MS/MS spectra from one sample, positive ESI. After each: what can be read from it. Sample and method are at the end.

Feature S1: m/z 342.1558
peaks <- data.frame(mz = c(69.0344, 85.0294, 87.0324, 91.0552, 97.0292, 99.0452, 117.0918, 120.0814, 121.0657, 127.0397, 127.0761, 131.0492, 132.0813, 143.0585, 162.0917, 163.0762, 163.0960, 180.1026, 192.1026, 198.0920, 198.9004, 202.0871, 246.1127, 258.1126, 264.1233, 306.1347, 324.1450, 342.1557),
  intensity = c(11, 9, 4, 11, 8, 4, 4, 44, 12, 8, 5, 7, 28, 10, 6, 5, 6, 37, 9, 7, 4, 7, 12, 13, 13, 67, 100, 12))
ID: Main product ions: 324.1450 C16H22NO6+, 306.1347 C16H20NO5+, 258.1126 C15H16NO3+, 180.1026 C10H14NO2+, 132.0813 C9H10N+, 120.0814 C8H10N+. Level 3: related to the [M+H]+ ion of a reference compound, O=CC(NC(Cc1ccccc1)C(=O)O)C(O)C(O)C(O)CO, with +CH2 (+14.0157 Da). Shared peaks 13, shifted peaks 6. That gives C16H23NO7 ([M+H]+). Treat the relationship as a lead only. Elutes at 0.9 min.

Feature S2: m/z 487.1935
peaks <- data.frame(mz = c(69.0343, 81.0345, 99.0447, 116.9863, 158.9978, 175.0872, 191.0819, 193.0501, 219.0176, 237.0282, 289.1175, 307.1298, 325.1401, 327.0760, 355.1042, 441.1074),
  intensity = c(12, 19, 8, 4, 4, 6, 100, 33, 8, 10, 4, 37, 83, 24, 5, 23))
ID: The ion is C21H31N2O11+. (p = 0.94). Elutes at 1.1 min.

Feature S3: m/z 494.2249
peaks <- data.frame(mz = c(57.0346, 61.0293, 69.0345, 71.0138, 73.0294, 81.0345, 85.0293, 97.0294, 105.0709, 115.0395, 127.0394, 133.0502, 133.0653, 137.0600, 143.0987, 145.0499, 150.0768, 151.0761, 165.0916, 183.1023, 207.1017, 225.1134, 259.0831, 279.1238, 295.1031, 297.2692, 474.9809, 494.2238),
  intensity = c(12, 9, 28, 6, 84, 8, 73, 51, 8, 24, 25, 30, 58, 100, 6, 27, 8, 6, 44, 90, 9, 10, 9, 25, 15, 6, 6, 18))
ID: Peaks explained: 183.1023 C10H15O3+, 137.0600 C8H9O2+, 85.0293 C4H5O2+, 73.0294 C3H5O2+. Ion C21H36NO12+, likely [M+NH4]+ of C21H32O12; structure open. (p = 0.99). Elutes at 1.1 min.
Chance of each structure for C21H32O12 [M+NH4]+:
COc1cc(CCCO)ccc1OC1OC(COC2OCC(O)C(O)C2O)C(O)C(O)C1O (in silico): 17%
other: 83%

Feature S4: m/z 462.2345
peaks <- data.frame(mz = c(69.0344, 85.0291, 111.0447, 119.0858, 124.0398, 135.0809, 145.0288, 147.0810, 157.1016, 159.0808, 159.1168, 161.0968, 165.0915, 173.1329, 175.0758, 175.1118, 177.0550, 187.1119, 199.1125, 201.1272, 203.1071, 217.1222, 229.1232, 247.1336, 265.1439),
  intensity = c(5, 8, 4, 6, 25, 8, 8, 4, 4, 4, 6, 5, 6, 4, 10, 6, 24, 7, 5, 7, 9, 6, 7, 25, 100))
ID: The ion is C21H36NO10+. (p = 0.99). Elutes at 0.8 min.

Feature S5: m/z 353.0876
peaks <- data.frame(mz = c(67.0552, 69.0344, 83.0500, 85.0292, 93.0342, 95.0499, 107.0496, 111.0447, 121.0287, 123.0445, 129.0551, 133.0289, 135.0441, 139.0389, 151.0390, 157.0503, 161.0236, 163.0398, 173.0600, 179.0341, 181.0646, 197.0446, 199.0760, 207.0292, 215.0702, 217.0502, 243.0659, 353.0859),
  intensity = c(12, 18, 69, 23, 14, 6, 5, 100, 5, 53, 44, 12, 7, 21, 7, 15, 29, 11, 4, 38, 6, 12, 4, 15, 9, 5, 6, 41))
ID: Ion C16H17O9+, likely [M+H]+ of C16H16O9; structure open. (p = 0.86). Elutes at 0.9 min.
Chance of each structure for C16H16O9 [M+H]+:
Chlorogenoquinone (Not validated), O=C(C=CC1=CC(=O)C(=O)C=C1)OC1CC(O)(C(=O)O)CC(O)C1O: 30%
other: 70%

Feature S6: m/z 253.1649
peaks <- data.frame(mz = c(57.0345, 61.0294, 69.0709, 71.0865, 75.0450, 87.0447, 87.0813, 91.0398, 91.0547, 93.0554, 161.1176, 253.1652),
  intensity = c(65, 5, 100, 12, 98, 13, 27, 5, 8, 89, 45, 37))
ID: Ion C11H25O6+, likely [M+H]+ of C11H24O6; structure open. (p = 0.99). Elutes at 1.0 min.
Chance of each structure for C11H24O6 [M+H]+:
CC(C)(COCC(O)CO)COCC(O)CO: 18%
3-[5-(2,3-dihydroxypropoxy)pentoxy]propane-1,2-diol, OCC(O)COCCCCCOCC(O)CO: 13%
3-[2-(2,3-dihydroxypropoxymethyl)butoxy]propane-1,2-diol, CCC(COCC(O)CO)COCC(O)CO: 7%
other: 62%

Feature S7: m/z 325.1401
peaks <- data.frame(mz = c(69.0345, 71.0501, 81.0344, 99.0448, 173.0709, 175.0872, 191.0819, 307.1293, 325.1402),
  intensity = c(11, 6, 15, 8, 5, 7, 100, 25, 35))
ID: The ion is C15H21N2O6+. (p = 1.00). Elutes at 1.1 min.

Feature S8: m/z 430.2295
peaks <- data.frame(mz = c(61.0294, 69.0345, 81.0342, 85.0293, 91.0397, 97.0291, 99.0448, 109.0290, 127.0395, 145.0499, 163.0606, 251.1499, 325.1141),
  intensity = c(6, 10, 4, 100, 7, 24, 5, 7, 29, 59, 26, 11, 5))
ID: Ion C17H36NO11+, likely [M+NH4]+ of C17H32O11; structure open. (p = 0.93). Elutes at 1.0 min.
Chance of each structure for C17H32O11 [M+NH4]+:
CCCCCOC1OC(CO)C(OC2OC(CO)C(O)C(O)C2O)C(O)C1O: 6%
CCCC(C)OC1OC(COC2OC(CO)C(O)C(O)C2O)C(O)C(O)C1O: 4%
Isopentyl gentiobioside, CC(C)CCOC1OC(COC2OC(CO)C(O)C(O)C2O)C(O)C(O)C1O: 3%
other: 87%

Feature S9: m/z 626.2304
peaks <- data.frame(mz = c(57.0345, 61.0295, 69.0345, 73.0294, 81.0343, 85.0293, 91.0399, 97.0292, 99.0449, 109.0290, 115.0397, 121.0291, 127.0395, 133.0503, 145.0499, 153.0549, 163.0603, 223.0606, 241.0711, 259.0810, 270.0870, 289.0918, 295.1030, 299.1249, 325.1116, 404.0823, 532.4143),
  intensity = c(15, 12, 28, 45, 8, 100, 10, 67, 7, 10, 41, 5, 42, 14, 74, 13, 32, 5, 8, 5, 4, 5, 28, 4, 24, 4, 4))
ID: The ion is C25H40NO17+. (p = 0.99). Elutes at 1.0 min.

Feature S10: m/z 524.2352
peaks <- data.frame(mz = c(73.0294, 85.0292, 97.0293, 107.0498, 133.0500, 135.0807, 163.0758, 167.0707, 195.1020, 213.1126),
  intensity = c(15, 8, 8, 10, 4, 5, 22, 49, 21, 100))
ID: Ion C22H38NO13+, likely [M+NH4]+ of C22H34O13; structure open. (p = 1.00). Elutes at 1.1 min.
Chance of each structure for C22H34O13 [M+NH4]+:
COc1cc(CCCO)cc(OC)c1OC1OC(COC2OCC(O)C(O)C2O)C(O)C(O)C1O (in silico): 14%
other: 86%

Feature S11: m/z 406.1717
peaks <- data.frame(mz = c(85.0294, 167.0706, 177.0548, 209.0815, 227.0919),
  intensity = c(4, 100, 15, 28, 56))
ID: Peaks explained: 227.0919 C11H15O5+, 209.0815 C11H13O4+, 177.0548 C10H9O3+, 167.0706 C9H11O3+, 85.0294 C4H5O2+. Ion C17H28NO10+, likely [M+NH4]+ of C17H24O10; structure open. Class: Organooxygen compounds. (p = 0.99). Elutes at 1.0 min.
Chance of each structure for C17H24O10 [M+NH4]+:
COc1cc(CCC(=O)O)cc(OC)c1OC1OC(CO)C(O)C(O)C1O (in silico): 16%
COc1cc(CCC(=O)OC2OC(CO)C(O)C(O)C2O)cc(OC)c1O (in silico): 3%
other: 81%

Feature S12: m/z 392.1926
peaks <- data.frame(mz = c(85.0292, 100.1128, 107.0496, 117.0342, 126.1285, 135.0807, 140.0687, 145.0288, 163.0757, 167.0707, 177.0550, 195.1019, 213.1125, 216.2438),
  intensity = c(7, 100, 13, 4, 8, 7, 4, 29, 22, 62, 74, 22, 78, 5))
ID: Fragments: 213.1125 C11H17O4+, 177.0550 C10H9O3+. The ion is C17H30NO9+. (p = 0.99). Elutes at 1.1 min.

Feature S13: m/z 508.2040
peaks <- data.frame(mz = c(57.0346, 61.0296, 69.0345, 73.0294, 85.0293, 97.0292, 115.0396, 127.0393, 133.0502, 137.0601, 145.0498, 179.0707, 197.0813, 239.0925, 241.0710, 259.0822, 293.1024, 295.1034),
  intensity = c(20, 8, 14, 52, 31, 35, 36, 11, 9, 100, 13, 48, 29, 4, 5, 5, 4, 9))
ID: Peaks explained: 179.0707 C10H11O3+, 137.0601 C8H9O2+, 73.0294 C3H5O2+. Ion C21H34NO13+, likely [M+NH4]+ of C21H30O13; structure open. Class: Organooxygen compounds. (p = 0.99). Elutes at 0.9 min.
Chance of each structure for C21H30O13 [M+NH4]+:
COc1cc(CCC(=O)O)ccc1OC1OC(COC2OCC(O)C(O)C2O)C(O)C(O)C1O (in silico): 10%
other: 90%

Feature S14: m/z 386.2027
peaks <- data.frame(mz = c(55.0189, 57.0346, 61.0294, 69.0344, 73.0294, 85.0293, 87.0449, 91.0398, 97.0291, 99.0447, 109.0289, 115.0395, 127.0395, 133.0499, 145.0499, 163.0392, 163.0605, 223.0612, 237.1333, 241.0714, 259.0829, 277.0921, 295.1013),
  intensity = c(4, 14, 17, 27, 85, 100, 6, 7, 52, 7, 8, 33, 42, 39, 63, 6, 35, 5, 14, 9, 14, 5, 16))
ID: Ion C15H32NO10+, likely [M+NH4]+ of C15H28O10; structure open. (p = 0.96). Elutes at 0.9 min.
Chance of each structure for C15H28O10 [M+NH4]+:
CCCCOC1OC(COC2OCC(O)C(O)C2O)C(O)C(O)C1O (in silico): 7%
CCC(C)OC1OC(COC2OCC(O)C(O)C2O)C(O)C(O)C1O (in silico): 5%
CC(C)COC1OC(COC2OCC(O)C(O)C2O)C(O)C(O)C1O (in silico): 4%
other: 84%

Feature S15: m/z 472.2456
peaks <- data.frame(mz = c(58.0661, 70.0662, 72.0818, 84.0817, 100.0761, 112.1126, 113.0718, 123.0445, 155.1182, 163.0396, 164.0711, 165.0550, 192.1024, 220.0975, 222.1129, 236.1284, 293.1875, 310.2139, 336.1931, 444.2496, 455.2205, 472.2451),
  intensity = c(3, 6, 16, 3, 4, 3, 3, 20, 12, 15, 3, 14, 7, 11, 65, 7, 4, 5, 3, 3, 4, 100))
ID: Ion C25H34N3O6+, likely [M+H]+ of C25H33N3O6; structure open. (p = 0.98). Elutes at 1.0 min.
Chance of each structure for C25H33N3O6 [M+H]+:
O=C(C=Cc1ccc(O)c(O)c1)NCCCNCCCCNC(=O)CCc1ccc(O)c(O)c1: 49%
NCCCNCCCCN(C(=O)C=Cc1ccc(O)c(O)c1)C(=O)CCc1ccc(O)c(O)c1: 5%
O=C1CCc2cc(O)c(O)cc2C(c2ccc(O)c(O)c2)CC(=O)NCCCCNCCCN1: 4%
other: 42%

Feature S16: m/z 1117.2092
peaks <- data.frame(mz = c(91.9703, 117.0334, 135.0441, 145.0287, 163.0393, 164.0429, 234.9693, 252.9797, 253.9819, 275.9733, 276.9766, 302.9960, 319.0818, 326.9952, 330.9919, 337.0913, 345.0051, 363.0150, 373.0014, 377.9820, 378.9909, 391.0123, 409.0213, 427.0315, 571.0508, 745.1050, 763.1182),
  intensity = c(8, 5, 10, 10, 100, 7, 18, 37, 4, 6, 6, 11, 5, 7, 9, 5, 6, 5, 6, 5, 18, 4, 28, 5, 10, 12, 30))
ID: Unknown. Elutes at 0.9 min.

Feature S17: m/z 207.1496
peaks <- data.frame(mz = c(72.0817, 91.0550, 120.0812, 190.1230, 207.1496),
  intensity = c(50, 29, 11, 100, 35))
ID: Fragments: 190.1230 C12H16NO+, 91.0550 C7H7+, 72.0817 C4H10N+. Ion C12H19N2O+, likely [M+H]+ of C12H18N2O; structure open. (p = 1.00). Elutes at 0.9 min.
Chance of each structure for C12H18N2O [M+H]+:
N-(4-aminobutyl)-2-phenylacetamide, NCCCCNC(=O)Cc1ccccc1 (in silico): 22%
other: 78%

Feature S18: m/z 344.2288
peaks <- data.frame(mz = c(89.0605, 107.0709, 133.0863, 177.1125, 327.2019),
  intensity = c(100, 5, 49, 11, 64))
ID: Main product ions: 327.2019 C14H31O8+, 177.1125 C8H17O4+, 133.0863 C6H13O3+, 89.0605 C4H9O2+. Best structure, with high confidence: heptaethylene glycol, OCCOCCOCCOCCOCCOCCOCCO (C14H30O8, [M+NH4]+). (p = 0.95). Elutes at 1.0 min.
Chance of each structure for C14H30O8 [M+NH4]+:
heptaethylene glycol, OCCOCCOCCOCCOCCOCCOCCO: 95%
other: 5%

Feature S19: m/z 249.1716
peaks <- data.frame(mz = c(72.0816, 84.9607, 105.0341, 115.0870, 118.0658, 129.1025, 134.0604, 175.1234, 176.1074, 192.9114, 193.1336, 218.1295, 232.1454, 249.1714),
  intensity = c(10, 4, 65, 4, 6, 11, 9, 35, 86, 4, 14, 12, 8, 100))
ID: Ion C13H21N4O+, likely [M+H]+ of C13H20N4O; structure open. Class: Benzene and substituted derivatives. (p = 0.94). Elutes at 1.1 min.

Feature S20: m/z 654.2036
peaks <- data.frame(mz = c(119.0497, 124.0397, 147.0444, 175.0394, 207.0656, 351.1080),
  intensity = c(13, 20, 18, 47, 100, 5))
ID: Fragments: 207.0656 C11H11O4+, 175.0394 C10H7O3+, 147.0444 C9H7O2+, 124.0397 C6H6NO2+. Best ion formula, uncertain: C29H36NO16+. (p = 0.69). Elutes at 0.9 min.

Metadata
Organism or sample type: Solanum tuberosum
Acquired on: Orbitrap
Study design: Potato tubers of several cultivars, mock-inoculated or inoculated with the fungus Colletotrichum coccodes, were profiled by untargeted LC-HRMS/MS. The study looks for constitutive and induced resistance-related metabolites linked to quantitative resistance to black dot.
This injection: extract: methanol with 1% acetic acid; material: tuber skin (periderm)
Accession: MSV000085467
